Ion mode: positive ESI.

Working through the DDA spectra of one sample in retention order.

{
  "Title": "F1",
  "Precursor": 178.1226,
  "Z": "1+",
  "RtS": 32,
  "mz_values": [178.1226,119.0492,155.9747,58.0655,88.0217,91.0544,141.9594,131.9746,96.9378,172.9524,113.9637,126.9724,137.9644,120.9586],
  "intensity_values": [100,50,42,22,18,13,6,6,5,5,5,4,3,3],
  "ann": ["C11H16NO+ precursor","C8H7O+","","C3H8N+","","C7H7+","","","","","","","",""]
}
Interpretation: Ion formula C11H16NO+; adduct and structure open.
Candidates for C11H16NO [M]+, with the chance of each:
trimethyl(phenacyl)azanium, C[N+](C)(C)CC(=O)c1ccccc1, p=0.23
(3-formylphenyl)methyl-trimethylazanium, C[N+](C)(C)Cc1cccc(C=O)c1, p=0.18
(2-formylphenyl)methyl-trimethylazanium, C[N+](C)(C)Cc1ccccc1C=O, p=0.17
(4-formylphenyl)methyl-trimethylazanium, C[N+](C)(C)Cc1ccc(C=O)cc1, p=0.04
something else, p=0.38

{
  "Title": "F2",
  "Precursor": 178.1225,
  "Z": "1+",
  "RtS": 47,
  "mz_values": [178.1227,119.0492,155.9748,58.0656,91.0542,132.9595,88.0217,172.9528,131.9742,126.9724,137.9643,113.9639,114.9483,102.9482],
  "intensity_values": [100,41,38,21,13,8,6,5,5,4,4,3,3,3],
  "ann": ["C11H16NO+ precursor","C8H7O+","","C3H8N+","C7H7+","","","","","","","","",""]
}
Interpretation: Ion formula C11H16NO+; adduct and structure open.
Candidates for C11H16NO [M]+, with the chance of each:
trimethyl(phenacyl)azanium, C[N+](C)(C)CC(=O)c1ccccc1, p=0.23
(3-formylphenyl)methyl-trimethylazanium, C[N+](C)(C)Cc1cccc(C=O)c1, p=0.18
(2-formylphenyl)methyl-trimethylazanium, C[N+](C)(C)Cc1ccccc1C=O, p=0.17
(4-formylphenyl)methyl-trimethylazanium, C[N+](C)(C)Cc1ccc(C=O)cc1, p=0.04
something else, p=0.38

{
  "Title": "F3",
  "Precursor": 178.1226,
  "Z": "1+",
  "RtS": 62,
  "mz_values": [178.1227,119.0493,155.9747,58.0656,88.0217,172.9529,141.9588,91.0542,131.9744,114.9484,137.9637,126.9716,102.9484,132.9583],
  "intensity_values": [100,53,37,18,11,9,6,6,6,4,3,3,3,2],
  "ann": ["C11H16NO+ precursor","C8H7O+","","C3H8N+","","","","C7H7+","","","","","",""]
}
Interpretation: Ion formula C11H16NO+; adduct and structure open.
Candidates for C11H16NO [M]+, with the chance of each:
trimethyl(phenacyl)azanium, C[N+](C)(C)CC(=O)c1ccccc1, p=0.23
(3-formylphenyl)methyl-trimethylazanium, C[N+](C)(C)Cc1cccc(C=O)c1, p=0.18
(2-formylphenyl)methyl-trimethylazanium, C[N+](C)(C)Cc1ccccc1C=O, p=0.17
(4-formylphenyl)methyl-trimethylazanium, C[N+](C)(C)Cc1ccc(C=O)cc1, p=0.04
something else, p=0.38

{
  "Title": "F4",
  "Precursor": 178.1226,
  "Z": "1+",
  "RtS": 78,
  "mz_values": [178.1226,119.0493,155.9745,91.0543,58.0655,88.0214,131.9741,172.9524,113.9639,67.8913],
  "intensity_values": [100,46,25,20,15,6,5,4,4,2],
  "ann": ["C11H16NO+ precursor","C8H7O+","","C7H7+","C3H8N+","","","","",""]
}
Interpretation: Ion formula C11H16NO+; adduct and structure open.
Candidates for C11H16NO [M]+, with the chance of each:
trimethyl(phenacyl)azanium, C[N+](C)(C)CC(=O)c1ccccc1, p=0.23
(3-formylphenyl)methyl-trimethylazanium, C[N+](C)(C)Cc1cccc(C=O)c1, p=0.18
(2-formylphenyl)methyl-trimethylazanium, C[N+](C)(C)Cc1ccccc1C=O, p=0.17
(4-formylphenyl)methyl-trimethylazanium, C[N+](C)(C)Cc1ccc(C=O)cc1, p=0.04
something else, p=0.38

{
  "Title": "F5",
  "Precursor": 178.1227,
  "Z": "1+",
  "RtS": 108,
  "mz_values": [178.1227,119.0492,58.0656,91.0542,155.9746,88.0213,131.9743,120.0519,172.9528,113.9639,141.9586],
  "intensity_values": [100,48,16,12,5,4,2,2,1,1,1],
  "ann": ["C11H16NO+ precursor","C8H7O+","C3H8N+","C7H7+","","","","","","",""]
}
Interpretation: Ion formula C11H16NO+; adduct and structure open.
Candidates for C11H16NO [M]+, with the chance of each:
(3-formylphenyl)methyl-trimethylazanium, C[N+](C)(C)Cc1cccc(C=O)c1, p=0.34
(2-formylphenyl)methyl-trimethylazanium, C[N+](C)(C)Cc1ccccc1C=O, p=0.27
trimethyl(phenacyl)azanium, C[N+](C)(C)CC(=O)c1ccccc1, p=0.16
(4-formylphenyl)methyl-trimethylazanium, C[N+](C)(C)Cc1ccc(C=O)cc1, p=0.04
something else, p=0.19

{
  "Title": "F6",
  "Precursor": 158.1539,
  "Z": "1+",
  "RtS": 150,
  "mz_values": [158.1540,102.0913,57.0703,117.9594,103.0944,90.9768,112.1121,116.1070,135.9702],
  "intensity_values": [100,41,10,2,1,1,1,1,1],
  "ann": ["C9H20NO+ precursor","C5H12NO+","C4H9+","","","","","",""]
}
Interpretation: C9H20NO+; most likely C9H19NO as [M+H]+. No structure assigned.

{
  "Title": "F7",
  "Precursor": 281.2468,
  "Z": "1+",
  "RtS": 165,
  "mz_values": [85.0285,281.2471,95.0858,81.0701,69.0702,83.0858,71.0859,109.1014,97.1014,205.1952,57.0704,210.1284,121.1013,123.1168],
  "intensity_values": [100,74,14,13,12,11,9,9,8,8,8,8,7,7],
  "ann": ["C4H5O2+","C18H33O2+ precursor","C7H11+","C6H9+","C5H9+","C6H11+","C5H11+","C8H13+","C7H13+","C15H25+","C4H9+","","C9H13+","C9H15+"]
}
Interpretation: Ion formula C18H33O2+; adduct and structure open.

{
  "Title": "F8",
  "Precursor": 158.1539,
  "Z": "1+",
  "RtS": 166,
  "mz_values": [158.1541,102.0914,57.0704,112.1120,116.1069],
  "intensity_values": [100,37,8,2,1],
  "ann": ["C9H20NO+ precursor","C5H12NO+","C4H9+","C7H14N+",""]
}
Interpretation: Ion formula C9H20NO+; adduct and structure open.

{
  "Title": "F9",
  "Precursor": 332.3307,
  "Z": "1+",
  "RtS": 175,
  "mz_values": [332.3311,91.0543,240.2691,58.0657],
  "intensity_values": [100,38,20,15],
  "ann": ["C23H42N+ precursor","C7H7+","C16H34N+","C3H8N+"]
}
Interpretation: Benzyl-dimethyl-tetradecylammonium, CCCCCCCCCCCCCC[N+](C)(C)Cc1ccccc1 or a close isomer (C23H42N, [M]+). Likely class: Benzene and substituted derivatives.
Candidates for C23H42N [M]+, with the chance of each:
Benzyl-dimethyl-tetradecylammonium, CCCCCCCCCCCCCC[N+](C)(C)Cc1ccccc1, p=0.97
something else, p=0.03

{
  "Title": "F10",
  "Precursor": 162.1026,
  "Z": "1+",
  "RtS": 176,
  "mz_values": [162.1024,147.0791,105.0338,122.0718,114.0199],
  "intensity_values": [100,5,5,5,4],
  "ann": ["C9H12N3+ precursor","C8H9N3+•","","C6H8N3+",""]
}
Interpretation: C9H12N3+; most likely C9H11N3 as [M+H]+. No structure assigned.
Candidates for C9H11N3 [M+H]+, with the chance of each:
CC1(C)C2=NC=CN1C=NC=C2, p=0.37
4-methyl-3-methylidene-1,2-dihydropyrido[3,4-b]pyrazine, C=C1CNc2ccncc2N1C, p=0.24
5,6-dimethyl-1H-benzimidazol-2-amine, Cc1cc2nc(N)[nH]c2cc1C, p=0.14
something else, p=0.25

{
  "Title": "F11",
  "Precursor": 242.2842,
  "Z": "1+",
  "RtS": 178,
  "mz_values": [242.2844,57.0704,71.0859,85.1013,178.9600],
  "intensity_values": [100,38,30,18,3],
  "ann": ["C16H36N+ precursor","C4H9+","C5H11+","C6H13+",""]
}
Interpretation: Ion formula C16H36N+; adduct and structure open. Likely class: Organonitrogen compounds.

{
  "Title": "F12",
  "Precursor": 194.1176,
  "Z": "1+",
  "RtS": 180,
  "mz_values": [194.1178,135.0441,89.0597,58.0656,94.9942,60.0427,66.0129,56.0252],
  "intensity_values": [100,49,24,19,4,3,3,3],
  "ann": ["C11H16NO2+ precursor","C8H7O2+","","C3H8N+","","","",""]
}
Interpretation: Ion formula C11H16NO2+; adduct and structure open.
Candidates, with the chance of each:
(3-carboxyphenyl)methyl-trimethylazanium, C[N+](C)(C)Cc1cccc(C(=O)O)c1 as [M]+, p=0.22
(4-carboxyphenyl)methyl-trimethylazanium, C[N+](C)(C)Cc1ccc(C(=O)O)cc1 as [M]+, p=0.17
1,3-Benzodioxolylbutanamine, CCC(N)Cc1ccc2c(c1)OCO2 as [M+H]+, p=0.11
C[N+](C)(C)CC(=O)c1ccc(O)cc1 as [M]+ (in silico), p=0.03
something else, p=0.47

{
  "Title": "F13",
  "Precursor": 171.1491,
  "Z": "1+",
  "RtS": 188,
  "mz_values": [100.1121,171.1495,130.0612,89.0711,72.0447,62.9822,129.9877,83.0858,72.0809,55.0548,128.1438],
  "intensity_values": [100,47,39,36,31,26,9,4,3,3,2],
  "ann": ["C6H14N+","C9H19N2O+ precursor","","C3H9N2O+","C3H6NO+","","","","","",""]
}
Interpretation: C9H19N2O+; most likely C9H18N2O as [M+H]+. No structure assigned.

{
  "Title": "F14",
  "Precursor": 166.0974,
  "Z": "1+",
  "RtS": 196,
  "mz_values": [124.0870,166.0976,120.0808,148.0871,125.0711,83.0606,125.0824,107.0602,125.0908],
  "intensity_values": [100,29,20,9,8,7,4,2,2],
  "ann": ["C6H10N3+","C8H12N3O+ precursor","","C8H10N3+","C6H9N2O+","C4H7N2+","","",""]
}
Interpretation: C8H12N3O+; most likely C8H11N3O as [M+H]+. No structure assigned.
Candidates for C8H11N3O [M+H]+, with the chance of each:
N-(2,5-dimethylpyrimidin-4-yl)acetamide, CC(=O)Nc1nc(C)ncc1C (in silico), p=0.09
CC(=O)Nc1cnc(C)nc1C (in silico), p=0.04
CC(=O)Nc1nc(C)cnc1C (in silico), p=0.04
something else, p=0.83

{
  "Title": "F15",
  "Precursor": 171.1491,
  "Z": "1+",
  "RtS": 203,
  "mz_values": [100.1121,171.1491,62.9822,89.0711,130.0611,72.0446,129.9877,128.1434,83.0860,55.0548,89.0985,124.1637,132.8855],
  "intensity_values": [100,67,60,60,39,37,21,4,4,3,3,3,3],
  "ann": ["C6H14N+","C9H19N2O+ precursor","","C3H9N2O+","","C3H6NO+","","","","","","",""]
}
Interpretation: C9H19N2O+; most likely C9H18N2O as [M+H]+. No structure assigned.

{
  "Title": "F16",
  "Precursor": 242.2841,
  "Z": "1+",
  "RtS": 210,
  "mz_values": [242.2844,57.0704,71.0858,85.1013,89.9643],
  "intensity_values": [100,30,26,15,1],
  "ann": ["C16H36N+ precursor","C4H9+","C5H11+","C6H13+",""]
}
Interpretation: Ion formula C16H36N+; adduct and structure open. Likely class: Organonitrogen compounds.

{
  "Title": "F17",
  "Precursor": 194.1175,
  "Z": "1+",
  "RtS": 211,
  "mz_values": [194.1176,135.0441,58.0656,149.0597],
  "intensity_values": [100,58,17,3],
  "ann": ["C11H16NO2+ precursor","C8H7O2+","C3H8N+","C9H9O2+"]
}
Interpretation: C11H16NO2+; most likely C11H15NO2 as [M+H]+. No structure assigned.
Candidates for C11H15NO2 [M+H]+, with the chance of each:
1,3-Benzodioxolylbutanamine, CCC(N)Cc1ccc2c(c1)OCO2, p=0.08
CNC(C)Cc1cccc(C(=O)O)c1 (in silico), p=0.06
3-[[ethyl(methyl)amino]methyl]benzoic acid, CCN(C)Cc1cccc(C(=O)O)c1, p=0.05
something else, p=0.81

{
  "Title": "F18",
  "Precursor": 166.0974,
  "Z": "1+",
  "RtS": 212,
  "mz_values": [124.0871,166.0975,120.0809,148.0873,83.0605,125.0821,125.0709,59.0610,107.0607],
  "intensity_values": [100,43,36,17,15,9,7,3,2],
  "ann": ["C6H10N3+","C8H12N3O+ precursor","","C8H10N3+","C4H7N2+","","C6H9N2O+","",""]
}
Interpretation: C8H12N3O+; most likely C8H11N3O as [M+H]+. No structure assigned.

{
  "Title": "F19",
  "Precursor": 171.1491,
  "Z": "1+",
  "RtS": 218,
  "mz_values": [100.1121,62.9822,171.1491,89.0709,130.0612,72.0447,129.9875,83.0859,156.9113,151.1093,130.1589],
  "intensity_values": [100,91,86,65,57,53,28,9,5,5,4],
  "ann": ["C6H14N+","","C9H19N2O+ precursor","C3H9N2O+","","C3H6NO+","","C6H11+","","",""]
}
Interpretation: C9H19N2O+; most likely C9H18N2O as [M+H]+. No structure assigned.

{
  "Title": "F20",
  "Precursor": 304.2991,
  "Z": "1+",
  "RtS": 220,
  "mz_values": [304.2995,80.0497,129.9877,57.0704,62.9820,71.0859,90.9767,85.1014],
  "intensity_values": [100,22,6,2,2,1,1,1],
  "ann": ["C21H38N+ precursor","C5H6N+","","C4H9+","","C5H11+","",""]
}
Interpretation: Cetylpyridinium, CCCCCCCCCCCCCCCC[n+]1ccccc1 or a close isomer (C21H38N, [M]+). Likely class: Pyridines and derivatives.
Candidates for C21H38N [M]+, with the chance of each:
Cetylpyridinium, CCCCCCCCCCCCCCCC[n+]1ccccc1, p=0.92
something else, p=0.08
